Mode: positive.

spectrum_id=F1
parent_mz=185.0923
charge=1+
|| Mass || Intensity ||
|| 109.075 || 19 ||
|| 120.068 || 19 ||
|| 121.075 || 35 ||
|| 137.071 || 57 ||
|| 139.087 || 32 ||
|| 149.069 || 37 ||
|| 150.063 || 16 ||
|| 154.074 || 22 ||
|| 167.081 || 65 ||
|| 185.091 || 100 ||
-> C8H13N2O3+; most likely C8H12N2O3 as [M+H]+. No structure assigned. Estimated probability 0.84. Retention 26 s.
Peaks: m/z 185.091 precursor | m/z 167.081 C8H11N2O2+ loss of H2O | m/z 149.069 C8H9N2O+ loss of 2 H2O | m/z 139.087 C7H11N2O+ loss of CH2O2 | m/z 137.071 C7H9N2O+ loss of CH4O2 | m/z 121.075 C7H9N2+ loss of CH2O2 + H2O | m/z 109.075 C6H9N2+ loss of C2H4O3
Possible structures for C8H12N2O3 [M+H]+ (probability): [5,6-bis(hydroxymethyl)-3-methylpyrazin-2-yl]methanol, Cc1nc(CO)c(CO)nc1CO (7%) | 1-[6-(hydroxymethyl)-5-methylpyrazin-2-yl]ethane-1,2-diol, Cc1ncc(C(O)CO)nc1CO (4%) | [O-][n+]1cc(CCO)ncc1CCO (in silico) (4%) | 3-[3-(hydroxymethyl)pyrazin-2-yl]propane-1,2-diol, OCc1nccnc1CC(O)CO (3%) | 1-[5-(2-hydroxyethyl)pyrazin-2-yl]ethane-1,2-diol, OCCc1cnc(C(O)CO)cn1 (in silico) (3%) | something else (79%)

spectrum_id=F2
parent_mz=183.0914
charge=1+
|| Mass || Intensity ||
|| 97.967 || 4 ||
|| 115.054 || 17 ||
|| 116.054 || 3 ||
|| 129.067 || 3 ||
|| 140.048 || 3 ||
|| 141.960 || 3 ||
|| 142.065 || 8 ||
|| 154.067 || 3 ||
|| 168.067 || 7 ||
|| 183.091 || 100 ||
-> Ion formula C12H11N2+; adduct and structure open. Estimated probability 0.97. Retention 204 s.
Peaks: m/z 183.091 precursor | m/z 142.065 C10H8N+ loss of C2H3N | m/z 140.048 C10H6N+ loss of C2H5N | m/z 115.054 C9H7+ loss of C3H4N2

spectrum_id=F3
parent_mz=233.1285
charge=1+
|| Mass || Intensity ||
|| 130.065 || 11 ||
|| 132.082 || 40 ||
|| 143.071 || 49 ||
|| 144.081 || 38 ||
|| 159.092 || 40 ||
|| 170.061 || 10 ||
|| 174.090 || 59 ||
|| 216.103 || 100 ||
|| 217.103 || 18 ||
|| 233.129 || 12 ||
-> C13H16N2O2, [M+H]+: Tryptophan ethyl ester or an isomer (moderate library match). CCOC(=O)C(N)Cc1c[nH]c2ccccc12. (Organic acids and derivatives > Carboxylic acids and derivatives). Retention 230 s.
Peaks: m/z 233.129 precursor | m/z 216.103 C13H14NO2+ loss of NH3 | m/z 174.090 C11H12NO+ loss of C2H5NO | m/z 170.061 C11H8NO+ loss of C2H9NO | m/z 159.092 C10H11N2+ loss of C3H6O2 | m/z 144.081 C10H10N+ loss of C3H7NO2 | m/z 132.082 C9H10N+ | m/z 130.065 C9H8N+

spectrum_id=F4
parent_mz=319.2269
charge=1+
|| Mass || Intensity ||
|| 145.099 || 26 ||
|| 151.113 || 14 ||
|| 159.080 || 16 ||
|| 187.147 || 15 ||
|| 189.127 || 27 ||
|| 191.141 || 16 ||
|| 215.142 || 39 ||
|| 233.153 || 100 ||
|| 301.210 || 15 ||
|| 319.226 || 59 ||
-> Ion formula C20H31O3+; adduct and structure open. Estimated probability 0.90. Retention 585 s.
Peaks: m/z 319.226 precursor | m/z 233.153 C15H21O2+ loss of C5H10O | m/z 215.142 C15H19O+ | m/z 191.141 C13H19O+ | m/z 189.127 C13H17O+ | m/z 187.147 C14H19+ | m/z 159.080 C11H11O+ | m/z 151.113 C10H15O+ | m/z 145.099 C11H13+

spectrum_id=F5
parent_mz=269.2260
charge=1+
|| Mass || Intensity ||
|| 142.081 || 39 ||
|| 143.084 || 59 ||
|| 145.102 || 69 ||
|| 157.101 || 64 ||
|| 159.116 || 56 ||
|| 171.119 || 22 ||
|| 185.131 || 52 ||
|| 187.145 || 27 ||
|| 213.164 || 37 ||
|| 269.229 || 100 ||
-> Ion formula C20H29+; adduct and structure open. Estimated probability 1.00. Retention 766 s.
Peaks: m/z 269.229 precursor | m/z 213.164 C16H21+ loss of C4H8 | m/z 185.131 C14H17+ loss of C6H12 | m/z 159.116 C12H15+ | m/z 157.101 C12H13+ | m/z 145.102 C11H13+ | m/z 143.084 C11H11+

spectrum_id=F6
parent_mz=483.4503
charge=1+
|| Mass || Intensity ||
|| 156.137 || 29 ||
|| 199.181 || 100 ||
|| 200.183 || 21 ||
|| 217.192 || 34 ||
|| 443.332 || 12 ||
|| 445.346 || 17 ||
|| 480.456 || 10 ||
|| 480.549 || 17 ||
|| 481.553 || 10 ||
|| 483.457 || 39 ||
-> C29H59N2O3+; most likely C29H58N2O3 as [M+H]+. No structure assigned. Estimated probability 0.94. Retention 861 s.
Peaks: m/z 217.192 C11H25N2O2+ | m/z 199.181 C11H23N2O+ | m/z 156.137 C9H18NO+

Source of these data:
Sample origin: Streptococcus pneumoniae
Mass spectrometer: maXis
Material: biofilm extract
Study: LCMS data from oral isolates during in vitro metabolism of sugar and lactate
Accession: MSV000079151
